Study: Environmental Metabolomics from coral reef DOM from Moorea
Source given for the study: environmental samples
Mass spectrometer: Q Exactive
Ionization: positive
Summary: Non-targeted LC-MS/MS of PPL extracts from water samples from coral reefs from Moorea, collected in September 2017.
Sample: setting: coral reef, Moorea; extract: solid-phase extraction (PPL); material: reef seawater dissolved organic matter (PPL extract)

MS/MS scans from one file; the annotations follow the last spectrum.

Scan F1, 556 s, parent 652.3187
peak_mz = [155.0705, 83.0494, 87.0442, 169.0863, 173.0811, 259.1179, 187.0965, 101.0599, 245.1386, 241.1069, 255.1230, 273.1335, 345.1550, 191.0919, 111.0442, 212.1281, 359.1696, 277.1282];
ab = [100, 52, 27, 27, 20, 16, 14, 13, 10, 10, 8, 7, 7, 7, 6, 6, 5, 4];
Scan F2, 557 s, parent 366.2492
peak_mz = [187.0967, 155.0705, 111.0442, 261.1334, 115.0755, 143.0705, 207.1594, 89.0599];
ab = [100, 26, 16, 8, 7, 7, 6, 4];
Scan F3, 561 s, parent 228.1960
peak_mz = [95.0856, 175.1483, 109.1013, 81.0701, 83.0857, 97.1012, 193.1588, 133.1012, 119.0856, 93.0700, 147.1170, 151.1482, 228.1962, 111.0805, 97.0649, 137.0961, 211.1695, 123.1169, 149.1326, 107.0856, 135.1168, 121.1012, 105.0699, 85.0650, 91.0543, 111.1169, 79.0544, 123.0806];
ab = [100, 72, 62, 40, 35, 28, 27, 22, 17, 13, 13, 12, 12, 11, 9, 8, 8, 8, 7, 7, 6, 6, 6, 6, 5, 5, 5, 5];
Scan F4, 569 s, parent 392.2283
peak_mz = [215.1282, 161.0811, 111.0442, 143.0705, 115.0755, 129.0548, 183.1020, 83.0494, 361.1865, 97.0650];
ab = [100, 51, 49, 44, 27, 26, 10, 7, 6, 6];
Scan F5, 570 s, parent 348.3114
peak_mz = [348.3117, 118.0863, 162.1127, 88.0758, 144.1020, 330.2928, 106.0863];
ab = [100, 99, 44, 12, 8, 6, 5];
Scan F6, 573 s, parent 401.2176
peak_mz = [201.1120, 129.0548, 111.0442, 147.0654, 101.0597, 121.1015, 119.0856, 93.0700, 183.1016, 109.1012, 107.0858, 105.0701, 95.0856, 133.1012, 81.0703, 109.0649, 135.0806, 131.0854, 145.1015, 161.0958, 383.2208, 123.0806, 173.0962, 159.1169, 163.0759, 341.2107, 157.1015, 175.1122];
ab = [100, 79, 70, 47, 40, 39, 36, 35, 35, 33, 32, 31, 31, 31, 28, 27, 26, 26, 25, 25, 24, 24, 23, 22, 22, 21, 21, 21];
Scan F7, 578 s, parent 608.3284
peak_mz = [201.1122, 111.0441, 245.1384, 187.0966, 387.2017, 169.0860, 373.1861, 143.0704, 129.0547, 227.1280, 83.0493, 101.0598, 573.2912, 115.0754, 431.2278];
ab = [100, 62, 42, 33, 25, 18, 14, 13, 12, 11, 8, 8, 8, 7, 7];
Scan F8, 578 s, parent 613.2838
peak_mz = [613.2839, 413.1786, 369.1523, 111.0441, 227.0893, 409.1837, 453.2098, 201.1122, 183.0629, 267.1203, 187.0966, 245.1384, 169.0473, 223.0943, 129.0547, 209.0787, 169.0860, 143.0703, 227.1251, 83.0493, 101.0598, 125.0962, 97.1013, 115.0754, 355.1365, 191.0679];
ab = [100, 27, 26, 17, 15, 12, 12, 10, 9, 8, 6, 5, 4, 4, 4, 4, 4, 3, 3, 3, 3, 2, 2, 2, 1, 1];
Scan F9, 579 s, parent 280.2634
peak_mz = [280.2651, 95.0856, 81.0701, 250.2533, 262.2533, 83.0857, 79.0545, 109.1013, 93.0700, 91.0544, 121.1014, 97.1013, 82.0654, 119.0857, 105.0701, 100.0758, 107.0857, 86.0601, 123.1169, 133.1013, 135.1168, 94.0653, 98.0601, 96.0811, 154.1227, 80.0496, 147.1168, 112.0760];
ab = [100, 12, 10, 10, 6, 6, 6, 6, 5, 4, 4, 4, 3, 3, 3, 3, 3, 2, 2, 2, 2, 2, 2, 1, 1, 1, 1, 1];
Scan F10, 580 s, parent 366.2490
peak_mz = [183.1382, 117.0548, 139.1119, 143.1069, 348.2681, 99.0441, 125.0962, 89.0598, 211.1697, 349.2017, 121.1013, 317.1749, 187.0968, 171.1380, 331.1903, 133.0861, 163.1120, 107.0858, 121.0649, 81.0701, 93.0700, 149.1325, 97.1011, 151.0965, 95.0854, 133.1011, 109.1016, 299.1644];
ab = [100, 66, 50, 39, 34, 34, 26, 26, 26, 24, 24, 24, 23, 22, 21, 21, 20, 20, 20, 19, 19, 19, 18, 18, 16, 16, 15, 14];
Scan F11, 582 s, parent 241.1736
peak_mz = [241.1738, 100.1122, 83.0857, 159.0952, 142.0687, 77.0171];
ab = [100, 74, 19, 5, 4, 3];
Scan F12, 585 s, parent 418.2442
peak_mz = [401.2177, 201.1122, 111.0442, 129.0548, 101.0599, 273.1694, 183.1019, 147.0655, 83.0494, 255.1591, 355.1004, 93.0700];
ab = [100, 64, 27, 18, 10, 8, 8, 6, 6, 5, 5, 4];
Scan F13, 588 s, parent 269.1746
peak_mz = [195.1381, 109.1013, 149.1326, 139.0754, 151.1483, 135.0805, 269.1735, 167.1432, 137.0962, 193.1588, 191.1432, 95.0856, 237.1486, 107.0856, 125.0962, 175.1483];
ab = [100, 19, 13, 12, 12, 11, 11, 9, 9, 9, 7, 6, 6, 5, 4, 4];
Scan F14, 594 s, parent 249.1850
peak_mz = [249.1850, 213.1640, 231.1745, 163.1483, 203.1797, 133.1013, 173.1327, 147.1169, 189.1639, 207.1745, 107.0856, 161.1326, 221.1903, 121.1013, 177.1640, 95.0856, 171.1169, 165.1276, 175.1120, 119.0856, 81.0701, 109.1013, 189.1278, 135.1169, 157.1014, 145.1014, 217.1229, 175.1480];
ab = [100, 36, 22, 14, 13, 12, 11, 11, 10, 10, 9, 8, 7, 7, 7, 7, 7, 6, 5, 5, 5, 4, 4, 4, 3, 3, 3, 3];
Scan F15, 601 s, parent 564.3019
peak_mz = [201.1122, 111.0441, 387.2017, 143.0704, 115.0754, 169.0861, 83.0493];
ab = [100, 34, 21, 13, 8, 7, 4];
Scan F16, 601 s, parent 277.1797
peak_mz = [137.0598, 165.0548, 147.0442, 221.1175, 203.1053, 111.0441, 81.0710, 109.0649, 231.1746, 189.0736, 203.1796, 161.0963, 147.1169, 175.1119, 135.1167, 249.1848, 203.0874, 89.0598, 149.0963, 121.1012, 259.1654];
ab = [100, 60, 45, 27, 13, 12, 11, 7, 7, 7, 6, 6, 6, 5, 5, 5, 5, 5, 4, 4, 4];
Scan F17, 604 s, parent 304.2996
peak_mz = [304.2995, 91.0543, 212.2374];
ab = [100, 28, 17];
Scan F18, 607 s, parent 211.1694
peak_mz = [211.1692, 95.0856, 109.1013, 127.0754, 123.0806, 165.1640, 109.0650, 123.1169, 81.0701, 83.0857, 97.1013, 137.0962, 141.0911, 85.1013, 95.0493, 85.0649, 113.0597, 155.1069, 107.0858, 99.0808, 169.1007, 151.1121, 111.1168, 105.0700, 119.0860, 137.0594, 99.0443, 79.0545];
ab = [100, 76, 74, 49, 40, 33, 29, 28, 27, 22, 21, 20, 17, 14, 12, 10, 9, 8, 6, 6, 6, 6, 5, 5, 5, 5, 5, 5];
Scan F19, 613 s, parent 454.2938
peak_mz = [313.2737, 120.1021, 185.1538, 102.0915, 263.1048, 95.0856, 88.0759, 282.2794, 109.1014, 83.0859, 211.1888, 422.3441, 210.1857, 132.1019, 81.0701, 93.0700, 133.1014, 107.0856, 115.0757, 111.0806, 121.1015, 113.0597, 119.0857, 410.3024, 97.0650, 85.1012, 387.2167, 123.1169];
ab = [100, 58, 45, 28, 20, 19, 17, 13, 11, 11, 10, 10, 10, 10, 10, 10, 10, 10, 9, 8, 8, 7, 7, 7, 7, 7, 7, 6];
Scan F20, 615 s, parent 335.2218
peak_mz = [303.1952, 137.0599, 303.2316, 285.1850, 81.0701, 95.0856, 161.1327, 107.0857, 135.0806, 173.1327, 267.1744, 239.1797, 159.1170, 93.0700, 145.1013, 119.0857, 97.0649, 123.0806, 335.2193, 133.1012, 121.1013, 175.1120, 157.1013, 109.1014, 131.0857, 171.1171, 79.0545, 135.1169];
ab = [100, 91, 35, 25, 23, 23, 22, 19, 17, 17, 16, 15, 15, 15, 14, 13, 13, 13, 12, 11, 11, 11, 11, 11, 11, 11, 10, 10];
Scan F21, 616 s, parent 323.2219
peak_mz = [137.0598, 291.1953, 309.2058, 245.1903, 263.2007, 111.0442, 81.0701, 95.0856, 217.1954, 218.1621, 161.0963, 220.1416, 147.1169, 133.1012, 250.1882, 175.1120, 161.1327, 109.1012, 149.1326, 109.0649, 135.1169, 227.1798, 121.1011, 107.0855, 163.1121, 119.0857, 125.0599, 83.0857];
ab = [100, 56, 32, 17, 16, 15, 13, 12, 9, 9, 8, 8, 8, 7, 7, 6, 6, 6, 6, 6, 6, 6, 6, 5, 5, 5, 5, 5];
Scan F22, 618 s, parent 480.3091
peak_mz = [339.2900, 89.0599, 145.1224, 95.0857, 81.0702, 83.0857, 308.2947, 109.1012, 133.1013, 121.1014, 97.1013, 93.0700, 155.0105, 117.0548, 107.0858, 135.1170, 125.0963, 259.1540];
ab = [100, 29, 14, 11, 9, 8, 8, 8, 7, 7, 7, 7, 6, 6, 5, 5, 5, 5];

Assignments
F1 (652.3187): Ion C29H50NO15+, likely [M+NH4]+ of C29H46O15; structure open. Likely class: Carboxylic acids and derivatives.
Fragment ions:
  m/z 83.0494 C5H7O+
  m/z 87.0442 C4H7O2+
  m/z 101.0599 C5H9O2+
  m/z 111.0442 C6H7O2+
  m/z 155.0705 C8H11O3+
  m/z 169.0863 C9H13O3+
  m/z 173.0811 C8H13O4+
  m/z 187.0965 C9H15O4+
  m/z 191.0919 C8H15O5+
  m/z 212.1281 C11H18NO3+
  m/z 241.1069 C12H17O5+
  m/z 245.1386 C12H21O5+
  m/z 255.1230 C13H19O5+
  m/z 259.1179 C12H19O6+
  m/z 273.1335 C13H21O6+
  m/z 277.1282 C12H21O7+
  m/z 345.1550 C16H25O8+
  m/z 359.1696 C17H27O8+
F2 (366.2492): Ion C17H36NO7+, likely [M+NH4]+ of C17H32O7; structure open.
Fragment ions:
  m/z 89.0599 C4H9O2+
  m/z 111.0442 C6H7O2+
  m/z 115.0755 C6H11O2+
  m/z 143.0705 C7H11O3+
  m/z 155.0705 C8H11O3+
  m/z 187.0967 C9H15O4+
  m/z 207.1594 C10H23O4+
Chance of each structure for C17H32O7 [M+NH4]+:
  CCCCOCCOCCOCCOC(=O)CCCCC(=O)OC (in silico) (0.15)
  something else (0.85)
F3 (228.1960): Ion formula C13H26NO2+; adduct and structure open. Likely class: Fatty Acyls.
Fragment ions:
  m/z 79.0544 C6H7+
  m/z 81.0701 C6H9+
  m/z 83.0857 C6H11+
  m/z 85.0650 C5H9O+
  m/z 91.0543 C7H7+
  m/z 93.0700 C7H9+
  m/z 95.0856 C7H11+
  m/z 97.0649 C6H9O+
  m/z 97.1012 C7H13+
  m/z 105.0699 C8H9+
  m/z 107.0856 C8H11+
  m/z 109.1013 C8H13+
  m/z 111.0805 C7H11O+
  m/z 111.1169 C8H15+
  m/z 119.0856 C9H11+
  m/z 121.1012 C9H13+
  m/z 123.0806 C8H11O+
  m/z 123.1169 C9H15+
  m/z 133.1012 C10H13+ (C3H13NO2 lost)
  m/z 135.1168 C10H15+ (C3H11NO2 lost)
  m/z 147.1170 C11H15+ (C2H11NO2 lost)
  m/z 149.1326 C11H17+ (C2H9NO2 lost)
  m/z 151.1482 C11H19+ (C2H7NO2 lost)
  m/z 175.1483 C13H19+ (2 H2O + NH3 lost)
  m/z 193.1588 C13H21O+ (H2O + NH3 lost)
  m/z 211.1695 C13H23O2+ (NH3 lost)
  m/z 228.1962 C13H26NO2+ (precursor)
F4 (392.2283): Ion C18H34NO8+, likely [M+NH4]+ of C18H30O8; structure open.
Fragment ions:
  m/z 83.0494 C5H7O+
  m/z 97.0650 C6H9O+
  m/z 111.0442 C6H7O2+
  m/z 115.0755 C6H11O2+
  m/z 129.0548 C6H9O3+
  m/z 143.0705 C7H11O3+
  m/z 161.0811 C7H13O4+
  m/z 183.1020 C10H15O3+
  m/z 215.1282 C11H19O4+
  m/z 361.1865 C17H29O8+ (CH5N lost)
Chance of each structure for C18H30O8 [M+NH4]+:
  COC(=O)CCCCC(=O)OCCCCOC(=O)CCCCC(=O)OC (0.27)
  something else (0.73)
F5 (348.3114): Ion C19H42NO4+, likely [M+H]+ of C19H41NO4; structure open. Likely class: Organooxygen compounds.
Fragment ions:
  m/z 88.0758 C4H10NO+
  m/z 106.0863 C4H12NO2+
  m/z 118.0863 C5H12NO2+
  m/z 144.1020 C7H14NO2+
  m/z 162.1127 C7H16NO3+
  m/z 348.3117 C19H42NO4+ (precursor)
Chance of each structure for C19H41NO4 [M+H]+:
  1-[bis(2-hydroxyethyl)amino]-3-dodecoxypropan-2-ol, CCCCCCCCCCCCOCC(O)CN(CCO)CCO (0.47)
  something else (0.53)
F6 (401.2176): Ion formula C20H33O8+; adduct and structure open.
Fragment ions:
  m/z 81.0703 C6H9+
  m/z 93.0700 C7H9+
  m/z 95.0856 C7H11+
  m/z 101.0597 C5H9O2+
  m/z 105.0701 C8H9+
  m/z 107.0858 C8H11+
  m/z 109.0649 C7H9O+
  m/z 109.1012 C8H13+
  m/z 111.0442 C6H7O2+
  m/z 119.0856 C9H11+
  m/z 121.1015 C9H13+
  m/z 123.0806 C8H11O+
  m/z 129.0548 C6H9O3+
  m/z 131.0854 C10H11+
  m/z 133.1012 C10H13+
  m/z 135.0806 C9H11O+
  m/z 145.1015 C11H13+
  m/z 147.0654 C6H11O4+
  m/z 157.1015 C12H13+
  m/z 159.1169 C12H15+
  m/z 161.0958 C11H13O+
  m/z 163.0759 C10H11O2+
  m/z 173.0962 C12H13O+
  m/z 175.1122 C12H15O+
  m/z 183.1016 C10H15O3+
  m/z 201.1120 C10H17O4+
F7 (608.3284): Ion C28H50NO13+, likely [M+NH4]+ of C28H46O13; structure open.
Fragment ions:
  m/z 83.0493 C5H7O+
  m/z 101.0598 C5H9O2+
  m/z 111.0441 C6H7O2+
  m/z 115.0754 C6H11O2+
  m/z 129.0547 C6H9O3+
  m/z 143.0704 C7H11O3+
  m/z 169.0860 C9H13O3+
  m/z 187.0966 C9H15O4+
  m/z 201.1122 C10H17O4+
  m/z 227.1280 C12H19O4+
  m/z 245.1384 C12H21O5+
  m/z 373.1861 C18H29O8+
  m/z 387.2017 C19H31O8+
  m/z 431.2278 C21H35O9+
  m/z 573.2912 C28H45O12+ (H2O + NH3 lost)
F8 (613.2838): Ion C28H46NaO13+, likely [M+Na]+ of C28H46O13; structure open.
Fragment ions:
  m/z 83.0493 C5H7O+
  m/z 97.1013 C7H13+
  m/z 101.0598 C5H9O2+
  m/z 111.0441 C6H7O2+
  m/z 115.0754 C6H11O2+
  m/z 125.0962 C8H13O+
  m/z 129.0547 C6H9O3+
  m/z 143.0703 C7H11O3+
  m/z 169.0473 C6H10NaO4+
  m/z 169.0860 C9H13O3+
  m/z 183.0629 C7H12NaO4+
  m/z 187.0966 C9H15O4+
  m/z 191.0679 C9H12NaO3+
  m/z 201.1122 C10H17O4+
  m/z 209.0787 C9H14NaO4+
  m/z 223.0943 C10H16NaO4+
  m/z 227.0893 C9H16NaO5+
  m/z 227.1251 C10H20NaO4+
  m/z 245.1384 C12H21O5+
  m/z 267.1203 C12H20NaO5+
  m/z 355.1365 C15H24NaO8+
  m/z 369.1523 C16H26NaO8+
  m/z 409.1837 C19H30NaO8+
  m/z 413.1786 C18H30NaO9+
  m/z 453.2098 C21H34NaO9+
  m/z 613.2839 C28H46NaO13+ (precursor)
F9 (280.2634): Ion formula C18H34NO+; adduct and structure open.
Fragment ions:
  m/z 79.0545 C6H7+
  m/z 80.0496 C5H6N+
  m/z 81.0701 C6H9+
  m/z 82.0654 C5H8N+
  m/z 83.0857 C6H11+
  m/z 86.0601 C4H8NO+
  m/z 91.0544 C7H7+
  m/z 93.0700 C7H9+
  m/z 94.0653 C6H8N+
  m/z 95.0856 C7H11+
  m/z 96.0811 C6H10N+
  m/z 97.1013 C7H13+
  m/z 98.0601 C5H8NO+
  m/z 100.0758 C5H10NO+
  m/z 105.0701 C8H9+
  m/z 107.0857 C8H11+
  m/z 109.1013 C8H13+
  m/z 112.0760 C6H10NO+
  m/z 119.0857 C9H11+
  m/z 121.1014 C9H13+
  m/z 123.1169 C9H15+
  m/z 133.1013 C10H13+
  m/z 135.1168 C10H15+
  m/z 147.1168 C11H15+
  m/z 154.1227 C9H16NO+
  m/z 250.2533 C17H32N+ (CH2O lost)
  m/z 262.2533 C18H32N+ (H2O lost)
  m/z 280.2651 C18H34NO+ (precursor)
F10 (366.2490): Ion formula C17H36NO7+; adduct and structure open. This ion alone may not settle the call.
Fragment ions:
  m/z 81.0701 C6H9+
  m/z 89.0598 C4H9O2+
  m/z 93.0700 C7H9+
  m/z 95.0854 C7H11+
  m/z 97.1011 C7H13+
  m/z 99.0441 C5H7O2+
  m/z 107.0858 C8H11+
  m/z 109.1016 C8H13+
  m/z 117.0548 C5H9O3+
  m/z 121.0649 C8H9O+
  m/z 121.1013 C9H13+
  m/z 125.0962 C8H13O+
  m/z 133.0861 C6H13O3+
  m/z 133.1011 C10H13+
  m/z 139.1119 C9H15O+
  m/z 143.1069 C8H15O2+
  m/z 149.1325 C11H17+
  m/z 151.0965 C6H15O4+
  m/z 163.1120 C11H15O+
  m/z 171.1380 C10H19O2+
  m/z 183.1382 C11H19O2+
  m/z 187.0968 C9H15O4+
F11 (241.1736): Level 2: N,N'-Dicyclohexylthiourea | C13H24N2S | [M+H]+ | S=C(NC1CCCCC1)NC1CCCCC1.
Fragment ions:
  m/z 83.0857 C6H11+ from *C1CCCCC1
  m/z 100.1122 C6H14N+ from *NC1CCCCC1
  m/z 142.0687 C7H12NS+ from *C(=S)NC1CCCCC1
  m/z 159.0952 C7H15N2S+ from *NC(=S)NC1CCCCC1
  m/z 241.1738 C13H25N2S+ (precursor)
F12 (418.2442): Ion formula C20H36NO8+; adduct and structure open.
Fragment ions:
  m/z 83.0494 C5H7O+
  m/z 93.0700 C7H9+
  m/z 101.0599 C5H9O2+
  m/z 111.0442 C6H7O2+
  m/z 129.0548 C6H9O3+
  m/z 147.0655 C6H11O4+
  m/z 183.1019 C10H15O3+
  m/z 201.1122 C10H17O4+
  m/z 255.1591 C14H23O4+
  m/z 273.1694 C14H25O5+
  m/z 401.2177 C20H33O8+ (NH3 lost)
F13 (269.1746): Ion formula C15H25O4+; adduct and structure open.
Fragment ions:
  m/z 95.0856 C7H11+
  m/z 107.0856 C8H11+
  m/z 109.1013 C8H13+
  m/z 125.0962 C8H13O+
  m/z 135.0805 C9H11O+
  m/z 137.0962 C9H13O+
  m/z 139.0754 C8H11O2+
  m/z 149.1326 C11H17+
  m/z 151.1483 C11H19+
  m/z 167.1432 C11H19O+
  m/z 175.1483 C13H19+ (C2H6O4 lost)
  m/z 191.1432 C13H19O+ (C2H6O3 lost)
  m/z 193.1588 C13H21O+ (C2H4O3 lost)
  m/z 195.1381 C12H19O2+ (C3H6O2 lost)
  m/z 237.1486 C14H21O3+ (CH4O lost)
  m/z 269.1735 C15H25O4+ (precursor)
F14 (249.1850): Ion formula C16H25O2+; adduct and structure open.
Fragment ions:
  m/z 81.0701 C6H9+
  m/z 95.0856 C7H11+
  m/z 107.0856 C8H11+
  m/z 109.1013 C8H13+
  m/z 119.0856 C9H11+
  m/z 121.1013 C9H13+
  m/z 133.1013 C10H13+
  m/z 135.1169 C10H15+
  m/z 145.1014 C11H13+
  m/z 147.1169 C11H15+
  m/z 161.1326 C12H17+ (C4H8O2 lost)
  m/z 163.1483 C12H19+ (C4H6O2 lost)
  m/z 165.1276 C11H17O+ (C5H8O lost)
  m/z 171.1169 C13H15+ (C3H10O2 lost)
  m/z 173.1327 C13H17+ (C3H8O2 lost)
  m/z 175.1120 C12H15O+ (C4H10O lost)
  m/z 175.1480 C13H19+ (C3H6O2 lost)
  m/z 177.1640 C13H21+ (C3H4O2 lost)
  m/z 189.1278 C13H17O+ (C3H8O lost)
  m/z 189.1639 C14H21+ (C2H4O2 lost)
  m/z 203.1797 C15H23+ (CH2O2 lost)
  m/z 207.1745 C14H23O+ (C2H2O lost)
  m/z 213.1640 C16H21+ (2 H2O lost)
  m/z 221.1903 C15H25O+ (CO lost)
  m/z 231.1745 C16H23O+ (H2O lost)
  m/z 249.1850 C16H25O2+ (precursor)
F15 (564.3019): Ion formula C26H46NO12+; adduct and structure open. Likely class: Carboxylic acids and derivatives.
Fragment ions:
  m/z 83.0493 C5H7O+
  m/z 111.0441 C6H7O2+
  m/z 115.0754 C6H11O2+
  m/z 143.0704 C7H11O3+
  m/z 169.0861 C9H13O3+
  m/z 201.1122 C10H17O4+
  m/z 387.2017 C19H31O8+
F16 (277.1797): Ion formula C17H25O3+; adduct and structure open.
Fragment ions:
  m/z 81.0710 C6H9+
  m/z 109.0649 C7H9O+
  m/z 111.0441 C6H7O2+
  m/z 121.1012 C9H13+
  m/z 135.1167 C10H15+
  m/z 137.0598 C8H9O2+
  m/z 147.0442 C9H7O2+
  m/z 147.1169 C11H15+
  m/z 149.0963 C10H13O+
  m/z 161.0963 C11H13O+
  m/z 165.0548 C9H9O3+
  m/z 175.1119 C12H15O+
  m/z 203.1796 C15H23+ (C2H2O3 lost)
  m/z 221.1175 C13H17O3+ (C4H8 lost)
  m/z 231.1746 C16H23O+ (CH2O2 lost)
  m/z 249.1848 C16H25O2+ (CO lost)
F17 (304.2996): Benzododecinium, CCCCCCCCCCCC[N+](C)(C)Cc1ccccc1 or a close isomer (C21H38N, [M]+). Likely class: Benzene and substituted derivatives.
Fragment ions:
  m/z 91.0543 C7H7+
  m/z 212.2374 C14H30N+ (C7H8 lost)
  m/z 304.2995 C21H38N+ (precursor)
Chance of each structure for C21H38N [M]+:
  Benzododecinium, CCCCCCCCCCCC[N+](C)(C)Cc1ccccc1 (0.97)
  something else (0.03)
F18 (211.1694): Ion C13H23O2+, likely [M+H]+ of C13H22O2; structure open.
Fragment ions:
  m/z 79.0545 C6H7+
  m/z 81.0701 C6H9+
  m/z 83.0857 C6H11+
  m/z 85.0649 C5H9O+
  m/z 85.1013 C6H13+
  m/z 95.0493 C6H7O+
  m/z 95.0856 C7H11+
  m/z 97.1013 C7H13+
  m/z 99.0443 C5H7O2+
  m/z 99.0808 C6H11O+
  m/z 105.0700 C8H9+
  m/z 107.0858 C8H11+
  m/z 109.0650 C7H9O+
  m/z 109.1013 C8H13+
  m/z 111.1168 C8H15+
  m/z 113.0597 C6H9O2+ (C7H14 lost)
  m/z 123.0806 C8H11O+ (C5H12O lost)
  m/z 123.1169 C9H15+ (C4H8O2 lost)
  m/z 127.0754 C7H11O2+ (C6H12 lost)
  m/z 137.0962 C9H13O+ (C4H10O lost)
  m/z 141.0911 C8H13O2+ (C5H10 lost)
  m/z 151.1121 C10H15O+ (C3H8O lost)
  m/z 155.1069 C9H15O2+ (C4H8 lost)
  m/z 165.1640 C12H21+ (CH2O2 lost)
  m/z 211.1692 C13H23O2+ (precursor)
F19 (454.2938): LPE 16:0, C21H44NO7P, [M+H]+; lysophosphatidylethanolamine by its class-specific fragments. Branching and the place of the chain on the backbone are not determined.
Fragment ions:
  m/z 81.0701 C6H9+
  m/z 83.0859 C6H11+
  m/z 85.1012 C6H13+
  m/z 88.0759 C4H10NO+
  m/z 93.0700 C7H9+
  m/z 95.0856 C7H11+
  m/z 97.0650 C6H9O+
  m/z 102.0915 C5H12NO+
  m/z 107.0856 C8H11+
  m/z 109.1014 C8H13+
  m/z 111.0806 C7H11O+
  m/z 113.0597 C6H9O2+
  m/z 115.0757 C6H11O2+
  m/z 119.0857 C9H11+
  m/z 120.1021 C5H14NO2+
  m/z 121.1015 C9H13+
  m/z 123.1169 C9H15+
  m/z 132.1019 C6H14NO2+
  m/z 133.1014 C10H13+
  m/z 185.1538 C11H21O2+
  m/z 210.1857 C13H24NO+
  m/z 282.2794 C18H36NO+
  m/z 313.2737 C19H37O3+
  m/z 410.3024 C20H45NO5P+ (CO2 lost)
F20 (335.2218): Ion formula C20H31O4+; adduct and structure open.
Fragment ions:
  m/z 79.0545 C6H7+
  m/z 81.0701 C6H9+
  m/z 93.0700 C7H9+
  m/z 95.0856 C7H11+
  m/z 97.0649 C6H9O+
  m/z 107.0857 C8H11+
  m/z 109.1014 C8H13+
  m/z 119.0857 C9H11+
  m/z 121.1013 C9H13+
  m/z 123.0806 C8H11O+
  m/z 131.0857 C10H11+
  m/z 133.1012 C10H13+
  m/z 135.0806 C9H11O+
  m/z 135.1169 C10H15+
  m/z 137.0599 C8H9O2+
  m/z 145.1013 C11H13+
  m/z 157.1013 C12H13+
  m/z 159.1170 C12H15+
  m/z 161.1327 C12H17+
  m/z 171.1171 C13H15+
  m/z 173.1327 C13H17+
  m/z 175.1120 C12H15O+
  m/z 239.1797 C18H23+ (C2H8O4 lost)
  m/z 267.1744 C19H23O+ (CH8O3 lost)
  m/z 285.1850 C19H25O2+ (CH6O2 lost)
  m/z 303.1952 C19H27O3+ (CH4O lost)
  m/z 335.2193 C20H31O4+ (precursor)
F21 (323.2219): Ion formula C19H31O4+; adduct and structure open.
Fragment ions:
  m/z 81.0701 C6H9+
  m/z 83.0857 C6H11+
  m/z 95.0856 C7H11+
  m/z 107.0855 C8H11+
  m/z 109.0649 C7H9O+
  m/z 109.1012 C8H13+
  m/z 111.0442 C6H7O2+
  m/z 119.0857 C9H11+
  m/z 121.1011 C9H13+
  m/z 125.0599 C7H9O2+
  m/z 133.1012 C10H13+
  m/z 135.1169 C10H15+
  m/z 137.0598 C8H9O2+
  m/z 147.1169 C11H15+
  m/z 149.1326 C11H17+
  m/z 161.0963 C11H13O+
  m/z 161.1327 C12H17+
  m/z 163.1121 C11H15O+
  m/z 175.1120 C12H15O+
  m/z 217.1954 C16H25+
  m/z 227.1798 C17H23+ (C2H8O4 lost)
  m/z 245.1903 C17H25O+ (C2H6O3 lost)
  m/z 263.2007 C17H27O2+ (C2H4O2 lost)
  m/z 291.1953 C18H27O3+ (CH4O lost)
  m/z 309.2058 C18H29O4+ (CH2 lost)
F22 (480.3091): LPE 18:1, C23H46NO7P, [M+H]+; lysophosphatidylethanolamine by its class-specific fragments. The chain is known only by its carbons and double bonds.
Fragment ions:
  m/z 81.0702 C6H9+
  m/z 83.0857 C6H11+
  m/z 89.0599 C4H9O2+
  m/z 93.0700 C7H9+
  m/z 95.0857 C7H11+
  m/z 97.1013 C7H13+
  m/z 107.0858 C8H11+
  m/z 109.1012 C8H13+
  m/z 117.0548 C5H9O3+
  m/z 121.1014 C9H13+
  m/z 125.0963 C8H13O+
  m/z 133.1013 C10H13+
  m/z 135.1170 C10H15+
  m/z 145.1224 C8H17O2+
  m/z 155.0105 C3H8O5P+
  m/z 308.2947 C20H38NO+
  m/z 339.2900 C21H39O3+
